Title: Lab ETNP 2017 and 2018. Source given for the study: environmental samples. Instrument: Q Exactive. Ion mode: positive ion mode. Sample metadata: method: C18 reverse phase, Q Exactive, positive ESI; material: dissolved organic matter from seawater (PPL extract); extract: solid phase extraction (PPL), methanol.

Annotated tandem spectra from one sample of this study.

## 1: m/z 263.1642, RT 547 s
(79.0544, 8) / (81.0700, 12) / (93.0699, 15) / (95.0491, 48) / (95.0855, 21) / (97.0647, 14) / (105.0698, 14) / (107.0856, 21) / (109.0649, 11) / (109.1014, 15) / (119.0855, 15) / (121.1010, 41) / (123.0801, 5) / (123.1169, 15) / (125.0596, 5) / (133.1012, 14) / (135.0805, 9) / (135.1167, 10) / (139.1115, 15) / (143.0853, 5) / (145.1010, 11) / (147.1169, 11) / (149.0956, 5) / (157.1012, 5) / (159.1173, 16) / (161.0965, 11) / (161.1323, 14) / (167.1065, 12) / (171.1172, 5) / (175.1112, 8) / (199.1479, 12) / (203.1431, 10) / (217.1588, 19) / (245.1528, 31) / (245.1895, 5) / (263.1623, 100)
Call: No annotation.

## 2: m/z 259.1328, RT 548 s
(83.0857, 4) C6H11+ / (105.0335, 100) C7H5O+ / (109.1012, 25) C8H13+ / (111.0805, 3) / (137.0961, 24) C9H13O+ / (139.0751, 2) / (213.1272, 3) / (259.1327, 16) C16H19O3+ (precursor)
Call: The ion is C16H19O3+. Estimated probability 1.00.

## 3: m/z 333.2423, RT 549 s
(79.0544, 43) C6H7+ / (81.0700, 40) C6H9+ / (83.0493, 62) C5H7O+ / (91.0543, 56) C7H7+ / (93.0699, 51) C7H9+ / (95.0492, 55) C6H7O+ / (95.0855, 100) C7H11+ / (99.0805, 21) C6H11O+ / (105.0699, 53) C8H9+ / (107.0855, 75) C8H11+ / (109.0648, 35) C7H9O+ / (109.1012, 56) C8H13+ / (113.0960, 51) C7H13O+ / (119.0855, 83) C9H11+ / (121.0650, 23) C8H9O+ / (121.1012, 52) / (123.1169, 24) C9H15+ / (131.0856, 36) C10H11+ / (133.1012, 47) / (135.1168, 59) C10H15+ / (137.0960, 26) C9H13O+ / (145.1012, 33) / (147.1168, 41) C11H15+ / (149.1327, 26) C11H17+ / (157.1013, 60) C12H13+ / (159.1169, 57) / (161.0961, 44) C11H13O+ / (161.1326, 29) C12H17+ / (173.1326, 21) C13H17+ / (175.1118, 62) C12H15O+ / (177.1275, 22) C12H17O+ / (193.1224, 45) C12H17O2+ / (239.1798, 28) C18H23+ / (315.1950, 37) / (315.2317, 30) C21H31O2+ / (333.2426, 31) C21H33O3+ (precursor)
Call: The ion is C21H33O3+. Estimated probability 1.00.

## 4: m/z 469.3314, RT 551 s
(81.0704, 17) C6H9+ / (93.0698, 17) C7H9+ / (95.0491, 15) C6H7O+ / (95.0855, 16) C7H11+ / (97.1011, 100) C7H13+ / (105.0700, 53) C8H9+ / (107.0856, 48) C8H11+ / (109.1013, 43) C8H13+ / (119.0855, 22) C9H11+ / (121.1013, 55) / (123.0804, 20) C8H11O+ / (123.1167, 23) C9H15+ / (133.1012, 45) / (135.1160, 21) C10H15+ / (145.1013, 23) / (147.1168, 22) C11H15+ / (151.1116, 20) C10H15O+ / (157.1009, 20) C12H13+ / (169.1017, 16) C13H13+ / (171.1176, 14) C13H15+ / (173.0957, 17) C12H13O+ / (185.1325, 16) C14H17+ / (197.1330, 19) C15H17+ / (201.1276, 14) C14H17O+ / (207.1179, 14) / (209.1330, 13) C16H17+ / (257.1532, 16) C17H21O2+ / (337.2167, 15) C23H29O2+ / (353.2130, 13) / (355.2250, 21) / (367.2268, 14) C24H31O3+ / (367.3104, 15) / (381.2422, 24) C25H33O3+ / (447.3487, 14) / (451.2784, 65) / (451.3279, 41)
Call: The ion is C30H45O4+. Estimated probability 0.98.

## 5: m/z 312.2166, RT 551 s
(79.0545, 3) / (81.0699, 13) C6H9+ / (83.0493, 6) C5H7O+ / (93.0700, 14) C7H9+ / (95.0492, 100) C6H7O+ / (95.0856, 24) C7H11+ / (97.0648, 20) C6H9O+ / (105.0700, 10) C8H9+ / (107.0854, 16) C8H11+ / (109.0648, 7) C7H9O+ / (109.1010, 17) C8H13+ / (111.0442, 8) C6H7O2+ / (111.0805, 2) / (119.0859, 3) / (121.1012, 74) / (123.0804, 3) / (123.1169, 23) C9H15+ / (125.0597, 24) C7H9O2+ / (133.1010, 3) / (135.1171, 18) C10H15+ / (137.0962, 6) C9H13O+ / (139.1117, 14) C9H15O+ / (145.1014, 10) / (147.1163, 2) / (151.1115, 3) / (153.1273, 26) C10H17O+ / (157.1017, 2) / (161.0960, 2) / (163.1122, 10) C11H15O+ / (167.1067, 6) C10H15O2+ / (178.1226, 8) C11H16NO+ / (181.1223, 32) C11H17O2+ / (263.1640, 41) C16H23O3+ / (277.1800, 6) C17H25O3+ / (295.1539, 9)
Call: Likely formula C17H26O4 ([M+NH4]+, ion C17H30NO4+). Estimated probability 0.98.

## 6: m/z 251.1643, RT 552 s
(81.0701, 4) / (85.0650, 18) C5H9O+ / (93.0698, 15) C7H9+ / (95.0491, 7) C6H7O+ / (95.0855, 11) C7H11+ / (99.0806, 5) C6H11O+ / (105.0702, 4) C8H9+ / (107.0855, 15) C8H11+ / (109.0648, 9) C7H9O+ / (109.1012, 7) C8H13+ / (111.0803, 10) C7H11O+ / (119.0858, 4) / (121.1009, 14) / (123.0803, 8) C8H11O+ / (125.0598, 4) / (133.1010, 8) / (135.0802, 5) C9H11O+ / (135.1169, 5) C10H15+ / (139.0754, 4) / (139.1115, 5) C9H15O+ / (145.1010, 8) / (147.1167, 4) C11H15+ / (149.0964, 12) C10H13O+ / (149.1326, 8) C11H17+ / (151.0755, 29) C9H11O2+ / (163.1108, 4) / (167.1067, 100) C10H15O2+ / (173.1323, 5) C13H17+ / (177.0913, 4) C11H13O2+ / (187.0756, 4) / (187.1482, 8) C14H19+ / (191.1430, 10) C13H19O+ / (205.1590, 10) C14H21O+ / (215.1427, 4) C15H19O+ / (233.1540, 22) C15H21O2+ / (251.1631, 31) C15H23O3+ (precursor)
Call: The ion is C15H23O3+. Estimated probability 1.00.

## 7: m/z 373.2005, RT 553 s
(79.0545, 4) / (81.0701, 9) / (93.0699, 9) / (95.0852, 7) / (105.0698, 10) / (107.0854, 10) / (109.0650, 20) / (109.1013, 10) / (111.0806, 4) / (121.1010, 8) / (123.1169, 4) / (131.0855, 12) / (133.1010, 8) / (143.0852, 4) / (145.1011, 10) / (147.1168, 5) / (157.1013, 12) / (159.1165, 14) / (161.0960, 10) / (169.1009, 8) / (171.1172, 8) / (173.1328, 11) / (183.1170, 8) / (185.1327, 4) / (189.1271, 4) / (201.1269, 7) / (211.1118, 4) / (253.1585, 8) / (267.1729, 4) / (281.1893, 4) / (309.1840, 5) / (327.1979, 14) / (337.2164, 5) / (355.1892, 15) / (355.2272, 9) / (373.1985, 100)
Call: No annotation.

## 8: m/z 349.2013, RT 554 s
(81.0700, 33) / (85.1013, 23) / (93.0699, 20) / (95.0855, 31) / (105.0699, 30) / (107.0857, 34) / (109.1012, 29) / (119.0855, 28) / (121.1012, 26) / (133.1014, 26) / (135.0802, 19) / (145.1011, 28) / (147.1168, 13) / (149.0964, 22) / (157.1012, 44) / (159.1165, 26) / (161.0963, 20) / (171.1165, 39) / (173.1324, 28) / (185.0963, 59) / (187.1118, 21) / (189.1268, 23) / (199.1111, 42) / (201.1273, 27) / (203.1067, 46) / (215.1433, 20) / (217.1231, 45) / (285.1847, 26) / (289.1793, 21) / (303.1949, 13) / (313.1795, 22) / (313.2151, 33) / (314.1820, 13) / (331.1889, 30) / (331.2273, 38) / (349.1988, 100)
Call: Unassigned.

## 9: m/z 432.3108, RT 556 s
(79.0546, 3) / (81.0699, 8) C6H9+ / (85.0647, 3) / (91.0543, 15) C7H7+ / (93.0700, 11) C7H9+ / (95.0492, 3) / (95.0855, 18) C7H11+ / (96.0809, 12) C6H10N+ / (105.0699, 8) C8H9+ / (107.0857, 11) C8H11+ / (109.0646, 3) / (109.1012, 11) C8H13+ / (117.0702, 4) C9H9+ / (119.0856, 61) C9H11+ / (121.0646, 2) / (121.1011, 4) / (123.1167, 2) / (133.1014, 3) / (136.1119, 5) C9H14N+ / (137.0961, 9) C9H13O+ / (145.1007, 3) / (147.0802, 2) / (147.1172, 20) C11H15+ / (171.1171, 3) / (173.0956, 2) / (173.1328, 3) / (174.7945, 2) / (175.1117, 4) C12H15O+ / (185.1328, 2) / (189.1281, 16) C13H17O+ / (209.1329, 3) / (227.1423, 5) C16H19O+ / (244.1698, 3) / (395.1169, 3) / (396.2901, 100) C26H38NO2+ / (414.3038, 17)
Call: The ion is C26H42NO4+. Estimated probability 1.00.

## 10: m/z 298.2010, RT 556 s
(91.0544, 8) C7H7+ / (95.0856, 9) C7H11+ / (138.9859, 7) / (150.0916, 7) C9H12NO+ / (152.0708, 44) C8H10NO2+ / (168.1018, 100) C9H14NO2+ / (170.0814, 32) C8H12NO3+ / (179.1429, 42) C12H19O+ / (241.1212, 6) / (263.1635, 8) C16H23O3+ / (266.1746, 56) C15H24NO3+ / (281.1753, 8) C16H25O4+
Call: The ion is C16H28NO4+. Estimated probability 0.99.

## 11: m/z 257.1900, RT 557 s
(81.0699, 3) / (85.0648, 17) C5H9O+ / (93.0698, 4) C7H9+ / (95.0854, 11) C7H11+ / (99.0805, 3) / (105.0697, 4) / (107.0856, 7) C8H11+ / (119.0858, 6) C9H11+ / (121.1009, 4) / (129.0701, 3) / (131.0853, 5) C10H11+ / (133.1011, 4) / (143.0855, 57) C11H11+ / (145.1011, 9) / (147.1167, 4) / (157.1011, 25) C12H13+ / (159.1167, 9) / (169.1011, 4) / (170.1092, 3) / (171.1171, 15) C13H15+ / (173.1325, 15) C13H17+ / (183.1169, 14) C14H15+ / (184.1245, 5) / (187.1117, 3) / (197.1323, 8) C15H17+ / (199.1481, 100) C15H19+ / (201.1276, 15) C14H17O+ / (211.1479, 4) / (215.1434, 5) C15H19O+ / (215.1798, 4) C16H23+ / (229.1956, 3) / (239.1798, 17) C18H23+ / (257.1898, 76) C18H25O+ (precursor)
Call: The ion is C18H25O+. Estimated probability 1.00.

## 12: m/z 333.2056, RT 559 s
(81.0700, 10) C6H9+ / (85.0651, 7) C5H9O+ / (93.0699, 8) C7H9+ / (95.0489, 8) C6H7O+ / (95.0855, 11) C7H11+ / (98.9840, 14) / (105.0698, 9) C8H9+ / (107.0854, 12) C8H11+ / (109.0651, 8) C7H9O+ / (109.1012, 12) C8H13+ / (119.0858, 15) C9H11+ / (121.1013, 11) / (123.0805, 8) C8H11O+ / (133.1010, 17) / (135.0804, 7) C9H11O+ / (145.1010, 8) / (147.1168, 9) C11H15+ / (149.0964, 7) C10H13O+ / (157.1011, 9) C12H13+ / (159.1173, 14) / (163.1118, 7) C11H15O+ / (171.1164, 11) C13H15+ / (173.1324, 9) C13H17+ / (175.1115, 7) C12H15O+ / (185.1314, 6) / (191.1431, 8) C13H19O+ / (213.1270, 8) C15H17O+ / (255.1746, 7) C18H23O+ / (259.1324, 9) C16H19O3+ / (269.1888, 8) / (273.1841, 11) C18H25O2+ / (287.2014, 22) C19H27O2+ / (297.1840, 12) C20H25O2+ / (315.1580, 17) / (315.1950, 36) C20H27O3+ / (333.2046, 100) C20H29O4+ (precursor)
Call: The ion is C20H29O4+. Estimated probability 1.00.

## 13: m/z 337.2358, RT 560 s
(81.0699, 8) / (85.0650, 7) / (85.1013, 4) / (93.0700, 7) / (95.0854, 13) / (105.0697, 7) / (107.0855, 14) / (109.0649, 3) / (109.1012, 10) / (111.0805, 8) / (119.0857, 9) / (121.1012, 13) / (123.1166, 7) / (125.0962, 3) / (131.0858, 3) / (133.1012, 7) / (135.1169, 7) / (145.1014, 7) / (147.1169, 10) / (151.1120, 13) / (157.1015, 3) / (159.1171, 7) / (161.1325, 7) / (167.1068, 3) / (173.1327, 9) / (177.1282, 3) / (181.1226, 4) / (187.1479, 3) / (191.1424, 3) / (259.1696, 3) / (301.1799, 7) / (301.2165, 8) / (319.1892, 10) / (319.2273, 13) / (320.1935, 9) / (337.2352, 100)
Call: Unassigned.

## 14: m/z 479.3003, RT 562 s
(81.0702, 27) C6H9+ / (83.0496, 34) C5H7O+ / (93.0700, 28) C7H9+ / (95.0492, 8) C6H7O+ / (95.0856, 25) C7H11+ / (97.0650, 9) C6H9O+ / (105.0699, 10) C8H9+ / (107.0856, 31) C8H11+ / (109.0650, 24) C7H9O+ / (109.1011, 100) C8H13+ / (112.1122, 16) / (119.0857, 26) C9H11+ / (121.1011, 22) / (123.1169, 40) C9H15+ / (131.0855, 21) C10H11+ / (133.0647, 20) C9H9O+ / (133.1017, 10) / (135.0802, 9) C9H11O+ / (145.1013, 42) / (147.1167, 20) C11H15+ / (151.0753, 9) C9H11O2+ / (151.1123, 9) C10H15O+ / (157.1011, 9) C12H13+ / (159.1170, 27) / (161.1327, 8) C12H17+ / (171.1169, 10) C13H15+ / (183.1167, 9) C14H15+ / (187.1113, 19) C13H15O+ / (193.1579, 34) C13H21O+ / (201.1275, 11) C14H17O+ / (205.1230, 31) C13H17O2+ / (229.1235, 8) / (285.1837, 10) C19H25O2+ / (393.2263, 8) C22H33O6+ / (447.3151, 41) / (461.2900, 21) C27H41O6+
Call: The ion is C27H43O7+. Estimated probability 1.00.

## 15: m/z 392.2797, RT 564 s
(81.0700, 4) C6H9+ / (87.0441, 4) C4H7O2+ / (93.0699, 6) C7H9+ / (95.0855, 6) C7H11+ / (105.0698, 3) / (107.0855, 5) C8H11+ / (109.1011, 5) C8H13+ / (110.0965, 13) C7H12N+ / (114.0550, 3) / (116.0708, 3) / (119.0856, 3) / (121.1012, 6) / (132.0655, 7) C5H10NO3+ / (135.0805, 2) / (135.1166, 2) / (136.1119, 3) / (137.0958, 2) / (147.1167, 3) / (162.1276, 2) / (164.1434, 3) / (190.1589, 5) C13H20N+ / (206.1542, 2) / (208.1696, 23) C13H22NO+ / (238.1806, 3) / (262.1801, 2) / (324.2530, 11) C19H34NO3+ / (328.2632, 3) / (330.2793, 6) C22H36NO+ / (338.2472, 6) C23H32NO+ / (356.2586, 24) C23H34NO2+ / (374.2691, 100) C23H36NO3+ / (392.2774, 42) C23H38NO4+ (precursor)
Call: The ion is C23H38NO4+. Estimated probability 1.00.

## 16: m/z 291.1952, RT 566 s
(81.0701, 18) C6H9+ / (93.0700, 20) C7H9+ / (95.0856, 29) C7H11+ / (99.0441, 18) C5H7O2+ / (105.0698, 16) C8H9+ / (107.0856, 30) C8H11+ / (109.0648, 14) C7H9O+ / (109.1013, 26) C8H13+ / (111.0804, 15) C7H11O+ / (119.0857, 24) C9H11+ / (121.1011, 30) / (123.1168, 17) C9H15+ / (131.0853, 16) C10H11+ / (133.1014, 30) / (135.0802, 15) C9H11O+ / (135.1167, 14) C10H15+ / (145.1015, 27) / (147.1168, 22) C11H15+ / (157.1011, 17) C12H13+ / (159.1168, 20) / (161.1324, 13) C12H17+ / (171.1167, 20) C13H15+ / (173.1326, 21) C13H17+ / (175.1122, 13) C12H15O+ / (177.1271, 13) C12H17O+ / (187.1475, 18) C14H19+ / (189.1275, 14) C13H17O+ / (213.1639, 18) C16H21+ / (215.1439, 12) C15H19O+ / (231.1387, 15) C15H19O2+ / (231.1741, 18) C16H23O+ / (245.1902, 21) C17H25O+ / (255.1749, 22) C18H23O+ / (273.1547, 9) / (273.1843, 66) C18H25O2+ / (291.1949, 100) C18H27O3+ (precursor)
Call: The ion is C18H27O3+. Estimated probability 1.00.

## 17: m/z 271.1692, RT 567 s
(81.0699, 9) C6H9+ / (83.0492, 67) C5H7O+ / (83.0860, 6) C6H11+ / (93.0700, 6) C7H9+ / (95.0855, 16) C7H11+ / (107.0856, 16) C8H11+ / (109.1016, 6) C8H13+ / (119.0855, 20) C9H11+ / (133.1013, 15) / (143.0858, 17) C11H11+ / (145.1012, 24) / (157.1013, 20) C12H13+ / (159.1168, 28) / (169.1011, 26) C13H13+ / (171.1168, 80) C13H15+ / (173.0961, 15) C12H13O+ / (173.1324, 9) C13H17+ / (183.1164, 19) C14H15+ / (185.1321, 31) C14H17+ / (187.1115, 29) C13H15O+ / (187.1475, 7) C14H19+ / (189.1281, 6) C13H17O+ / (196.1246, 7) / (197.0954, 7) C14H13O+ / (197.1318, 8) C15H17+ / (211.1114, 9) C15H15O+ / (211.1479, 26) C16H19+ / (213.1277, 26) C15H17O+ / (215.1069, 35) C14H15O2+ / (225.1640, 8) C17H21+ / (229.1588, 100) C16H21O+ / (230.2481, 7) / (253.1580, 22) C18H21O+ / (253.1949, 18) / (254.2485, 9) / (271.1691, 84) C18H23O2+ (precursor)
Call: The ion is C18H23O2+. Estimated probability 0.99.

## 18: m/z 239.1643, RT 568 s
(81.0699, 5) C6H9+ / (85.0649, 6) C5H9O+ / (93.0700, 4) C7H9+ / (95.0855, 8) C7H11+ / (105.0699, 5) C8H9+ / (107.0855, 10) C8H11+ / (109.0646, 3) / (109.1012, 4) / (119.0856, 10) C9H11+ / (121.1011, 5) / (123.0803, 3) / (133.1011, 8) / (135.0804, 20) C9H11O+ / (135.1167, 5) C10H15+ / (137.0963, 6) C9H13O+ / (143.0854, 3) / (145.1012, 10) / (147.1169, 7) C11H15+ / (149.0962, 5) C10H13O+ / (151.1123, 4) / (157.1015, 6) C12H13+ / (159.1170, 7) / (161.0964, 8) C11H13O+ / (161.1326, 5) C12H17+ / (163.1117, 30) C11H15O+ / (175.1116, 6) C12H15O+ / (175.1487, 6) C13H19+ / (177.1275, 4) C12H17O+ / (179.1069, 7) C11H15O2+ / (179.1431, 3) / (181.1223, 49) C11H17O2+ / (185.1328, 5) C14H17+ / (193.1219, 5) C12H17O2+ / (203.1430, 23) C14H19O+ / (221.1537, 100) C14H21O2+ / (239.1636, 27) C14H23O3+ (precursor)
Call: Likely formula C14H22O3 ([M+H]+, ion C14H23O3+). Estimated probability 0.97.
